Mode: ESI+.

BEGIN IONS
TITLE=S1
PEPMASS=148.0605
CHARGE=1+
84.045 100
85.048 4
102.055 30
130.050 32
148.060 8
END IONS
Level 2: glutamic acid | C5H9NO4 | [M+H]+ | NC(CCC(=O)O)C(=O)O. Observed at 29 s.
Peak formulas, by exact mass: 148.060 = C5H10NO4+ precursor; 130.050 = C5H8NO3+ (loss of H2O); 102.055 = C4H8NO2+ (loss of CH2O2); 84.045 = C4H6NO+ (loss of CH2O2 + H2O)

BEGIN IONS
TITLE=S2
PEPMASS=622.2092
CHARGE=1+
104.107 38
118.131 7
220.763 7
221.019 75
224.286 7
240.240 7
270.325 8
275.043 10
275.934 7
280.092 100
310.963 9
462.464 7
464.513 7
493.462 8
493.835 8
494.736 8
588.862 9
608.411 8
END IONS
Unassigned. Observed at 34 s.

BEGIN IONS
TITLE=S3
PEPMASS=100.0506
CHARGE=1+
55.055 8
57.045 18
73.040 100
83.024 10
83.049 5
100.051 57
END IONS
C3H6N3O+; most likely C3H5N3O as [M+H]+. No structure assigned. Observed at 37 s.
Peak formulas, by exact mass: 100.051 = C3H6N3O+ precursor; 83.024 = C3H3N2O+ (loss of NH3); 73.040 = C2H5N2O+ (loss of HCN); 57.045 = C2H5N2+ (loss of HNCO)
Ranked candidates for C3H5N3O [M+H]+: cyanomethylurea, N#CCNC(N)=O 13%; 5-amino-1H-imidazol-4-ol, Nc1[nH]cnc1O 7%; N=C1OC(=N)C1N (in silico) 6%; 4-amino-1,3-dihydroimidazol-2-one, Nc1c[nH]c(=O)[nH]1 5%; 2,5-dihydro-1H-1,3,5-triazin-6-one, O=C1NC=NCN1 5%; not listed 64%

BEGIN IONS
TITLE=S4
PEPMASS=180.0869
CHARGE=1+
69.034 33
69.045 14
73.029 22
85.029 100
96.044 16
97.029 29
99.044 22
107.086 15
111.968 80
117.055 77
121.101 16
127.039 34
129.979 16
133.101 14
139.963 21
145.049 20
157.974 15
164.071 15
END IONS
Ion formula C6H14NO5+; adduct and structure open. Observed at 38 s.
Peak formulas, by exact mass: 145.049 = C6H9O4+ (loss of H2O + NH3); 127.039 = C6H7O3+ (loss of 2 H2O + NH3); 117.055 = C5H9O3+ (loss of CH5NO2); 99.044 = C5H7O2+ (loss of CH7NO3); 97.029 = C5H5O2+ (loss of CH9NO3); 85.029 = C4H5O2+ (loss of C2H9NO3); 73.029 = C3H5O2+; 69.034 = C4H5O+
Ranked candidates for C6H10O5 [M+NH4]+: 1,6-anhydro-b-glucose, OC1C2COC(O2)C(O)C1O 10%; Meglutol, CC(O)(CC(=O)O)CC(=O)O 10%; 1,5-Anhydro-fructose, O=C1COC(CO)C(O)C1O 5%; 3,6-anhydro-galactose, OC1OC2COC(C1O)C2O 5%; 4,5-dihydroxy-tetrahydro-pyran-2-carboxylic acid, O=C(O)C1CC(O)C(O)CO1 3%; not listed 67%

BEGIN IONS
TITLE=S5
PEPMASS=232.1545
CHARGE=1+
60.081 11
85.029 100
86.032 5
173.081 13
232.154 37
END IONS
CAR 4:0, C11H21NO4, [M+H]+ (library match). Observed at 38 s.
Peak formulas, by exact mass: 232.154 = C11H22NO4+ precursor; 173.081 = C8H13O4+ (loss of C3H9N); 85.029 = C4H5O2+; 60.081 = C3H10N+

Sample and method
Source: Homo sapiens
Acquired on: Q Exactive
Material: human milk
